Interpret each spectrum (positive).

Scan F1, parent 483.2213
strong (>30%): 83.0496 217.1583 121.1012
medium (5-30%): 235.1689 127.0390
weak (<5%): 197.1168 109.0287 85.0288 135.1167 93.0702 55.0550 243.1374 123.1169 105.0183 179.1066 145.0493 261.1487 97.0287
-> Composition C24H35O10+; not identified further. Elutes at 5.9 min.
Annotated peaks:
  83.0496 C5H7O+
  121.1012 C9H13+
  127.0390 C6H7O3+
  217.1583 C15H21O+
  235.1689 C15H23O2+

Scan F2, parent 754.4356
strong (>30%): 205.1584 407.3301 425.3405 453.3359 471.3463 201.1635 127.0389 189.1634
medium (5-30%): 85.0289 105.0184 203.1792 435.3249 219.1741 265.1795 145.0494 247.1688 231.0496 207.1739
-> Likely formula C39H60O13 ([M+NH4]+, ion C39H64NO13+). Elutes at 5.9 min.
Annotated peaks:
  85.0289 C4H5O2+
  105.0184 C3H5O4+
  127.0389 C6H7O3+
  145.0494 C6H9O4+
  189.1634 C14H21+
  201.1635 C15H21+
  203.1792 C15H23+
  205.1584 C14H21O+
  207.1739 C14H23O+
  219.1741 C15H23O+
  231.0496 C9H11O7+
  265.1795 C16H25O3+
  453.3359 C30H45O3+
  471.3463 C30H47O4+

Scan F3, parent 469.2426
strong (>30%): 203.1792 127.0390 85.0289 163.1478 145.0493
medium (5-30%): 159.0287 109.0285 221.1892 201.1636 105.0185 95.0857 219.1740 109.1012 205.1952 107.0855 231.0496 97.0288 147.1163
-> Composition C24H37O9+; not identified further. Elutes at 5.9 min.
Annotated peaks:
  85.0289 C4H5O2+
  95.0857 C7H11+
  97.0288 C5H5O2+
  105.0185 C3H5O4+
  107.0855 C8H11+
  109.0285 C6H5O2+
  109.1012 C8H13+
  127.0390 C6H7O3+
  145.0493 C6H9O4+
  147.1163 C11H15+
  159.0287 C6H7O5+
  163.1478 C12H19+
  201.1636 C15H21+
  203.1792 C15H23+
  205.1952 C15H25+
  219.1740 C15H23O+
  231.0496 C9H11O7+

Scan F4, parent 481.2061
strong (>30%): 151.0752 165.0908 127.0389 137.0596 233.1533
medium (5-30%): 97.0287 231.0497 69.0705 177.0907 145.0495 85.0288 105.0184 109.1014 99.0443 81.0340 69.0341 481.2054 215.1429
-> Composition C24H33O10+; not identified further. Elutes at 6.0 min.
Annotated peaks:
  69.0341 C4H5O+
  69.0705 C5H9+
  81.0340 C5H5O+
  85.0288 C4H5O2+
  97.0287 C5H5O2+
  99.0443 C5H7O2+
  105.0184 C3H5O4+
  109.1014 C8H13+
  127.0389 C6H7O3+
  137.0596 C8H9O2+
  145.0495 C6H9O4+
  151.0752 C9H11O2+
  165.0908 C10H13O2+
  177.0907 C11H13O2+
  215.1429 C15H19O+
  231.0497 C9H11O7+
  233.1533 C15H21O2+
  481.2054 C24H33O10+ (precursor)

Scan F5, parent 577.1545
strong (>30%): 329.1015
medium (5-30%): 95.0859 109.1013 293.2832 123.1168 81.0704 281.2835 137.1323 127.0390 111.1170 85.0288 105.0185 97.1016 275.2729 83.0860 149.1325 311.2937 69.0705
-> Likely formula C27H28O14 ([M+H]+, ion C27H29O14+). Elutes at 6.0 min.
Annotated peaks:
  69.0705 C5H9+
  81.0704 C6H9+
  83.0860 C6H11+
  85.0288 C4H5O2+
  95.0859 C7H11+
  97.1016 C7H13+
  105.0185 C3H5O4+
  109.1013 C8H13+
  111.1170 C8H15+
  123.1168 C9H15+
  127.0390 C6H7O3+
  137.1323 C10H17+
  149.1325 C11H17+
  329.1015 C18H17O6+

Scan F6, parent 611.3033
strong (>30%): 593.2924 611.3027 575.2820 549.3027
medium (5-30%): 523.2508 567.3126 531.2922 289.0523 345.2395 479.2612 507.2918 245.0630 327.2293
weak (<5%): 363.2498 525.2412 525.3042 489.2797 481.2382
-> Likely formula C29H48O12 ([M+Na]+, ion C29H48NaO12+). Elutes at 6.1 min.
Annotated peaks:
  245.0630 C8H14NaO7+
  327.2293 C20H32NaO2+
  345.2395 C20H34NaO3+
  479.2612 C24H40NaO8+
  523.2508 C25H40NaO10+ loss of C4H8O2
  525.3042 C26H46NaO9+ loss of C3H2O3
  531.2922 C28H44NaO8+ loss of CH4O4
  549.3027 C28H46NaO9+ loss of CH2O3
  593.2924 C29H46NaO11+ loss of H2O
  611.3027 C29H48NaO12+ (precursor)

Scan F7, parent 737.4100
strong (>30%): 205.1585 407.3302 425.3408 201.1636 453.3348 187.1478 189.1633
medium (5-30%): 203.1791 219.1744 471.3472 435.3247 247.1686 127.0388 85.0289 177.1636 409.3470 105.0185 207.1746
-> Likely formula C39H60O13 ([M+H]+, ion C39H61O13+). Elutes at 6.1 min.
Annotated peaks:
  85.0289 C4H5O2+
  105.0185 C3H5O4+
  127.0388 C6H7O3+
  177.1636 C13H21+
  187.1478 C14H19+
  189.1633 C14H21+
  201.1636 C15H21+
  203.1791 C15H23+
  205.1585 C14H21O+
  207.1746 C14H23O+
  219.1744 C15H23O+
  407.3302 C29H43O+
  409.3470 C29H45O+
  425.3408 C29H45O2+
  471.3472 C30H47O4+

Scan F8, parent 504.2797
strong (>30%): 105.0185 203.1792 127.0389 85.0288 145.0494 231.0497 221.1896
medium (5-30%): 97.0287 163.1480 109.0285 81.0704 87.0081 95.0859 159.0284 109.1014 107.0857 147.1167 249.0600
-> Likely formula C24H38O10 ([M+NH4]+, ion C24H42NO10+). Elutes at 6.1 min.
Annotated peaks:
  81.0704 C6H9+
  85.0288 C4H5O2+
  87.0081 C3H3O3+
  95.0859 C7H11+
  97.0287 C5H5O2+
  105.0185 C3H5O4+
  107.0857 C8H11+
  109.0285 C6H5O2+
  109.1014 C8H13+
  127.0389 C6H7O3+
  145.0494 C6H9O4+
  147.1167 C11H15+
  159.0284 C6H7O5+
  163.1480 C12H19+
  203.1792 C15H23+
  221.1896 C15H25O+
  231.0497 C9H11O7+

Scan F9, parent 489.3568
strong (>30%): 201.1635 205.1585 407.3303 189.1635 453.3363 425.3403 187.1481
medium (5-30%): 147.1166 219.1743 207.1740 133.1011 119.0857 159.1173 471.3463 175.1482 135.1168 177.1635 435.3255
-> Composition C30H49O5+; not identified further. Class: Prenol lipids. Elutes at 6.2 min.
Annotated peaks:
  119.0857 C9H11+
  133.1011 C10H13+
  135.1168 C10H15+
  147.1166 C11H15+
  159.1173 C12H15+
  175.1482 C13H19+
  177.1635 C13H21+
  187.1481 C14H19+
  189.1635 C14H21+
  201.1635 C15H21+
  205.1585 C14H21O+
  207.1740 C14H23O+
  219.1743 C15H23O+
  407.3303 C29H43O+ loss of CH6O4
  435.3255 C30H43O2+ loss of 3 H2O
  453.3363 C30H45O3+ loss of 2 H2O
  471.3463 C30H47O4+ loss of H2O

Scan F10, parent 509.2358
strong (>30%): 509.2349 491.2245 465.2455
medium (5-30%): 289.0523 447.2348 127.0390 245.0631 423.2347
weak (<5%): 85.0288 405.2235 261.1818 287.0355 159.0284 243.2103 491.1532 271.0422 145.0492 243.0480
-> Likely formula C24H38O10 ([M+Na]+, ion C24H38NaO10+). Elutes at 6.2 min.
Annotated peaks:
  85.0288 C4H5O2+
  127.0390 C6H7O3+
  145.0492 C6H9O4+
  159.0284 C6H7O5+
  243.0480 C8H12NaO7+
  245.0631 C8H14NaO7+
  271.0422 C9H12NaO8+
  423.2347 C21H36NaO7+ loss of C3H2O3
  447.2348 C23H36NaO7+ loss of CH2O3
  465.2455 C23H38NaO8+ loss of CO2
  491.2245 C24H36NaO9+ loss of H2O
  509.2349 C24H38NaO10+ (precursor)

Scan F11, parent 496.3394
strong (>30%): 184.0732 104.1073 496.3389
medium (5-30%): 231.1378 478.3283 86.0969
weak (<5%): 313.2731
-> Fragments are those of a lysophosphatidylcholine. Mass fits LPC 16:0, C24H50NO7P, as [M+H]+. Elutes at 6.3 min.
Annotated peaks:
  86.0969 C5H12N+
  104.1073 C5H14NO+
  184.0732 C5H15NO4P+
  231.1378 C15H19O2+
  496.3389 C24H51NO7P+ (precursor)

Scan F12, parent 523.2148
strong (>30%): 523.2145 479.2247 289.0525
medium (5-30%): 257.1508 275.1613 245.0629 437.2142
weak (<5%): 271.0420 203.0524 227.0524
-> Likely formula C24H36O11 ([M+Na]+, ion C24H36NaO11+). Class: Prenol lipids. Elutes at 6.3 min.
Annotated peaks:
  245.0629 C8H14NaO7+
  257.1508 C15H22NaO2+
  275.1613 C15H24NaO3+
  437.2142 C21H34NaO8+ loss of C3H2O3
  479.2247 C23H36NaO9+ loss of CO2
  523.2145 C24H36NaO11+ (precursor)

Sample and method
Sample origin: Thymus praecox
Acquired on: Orbitrap Fusion
Material: leaf
Setting: botanical garden, adult live plants
Project: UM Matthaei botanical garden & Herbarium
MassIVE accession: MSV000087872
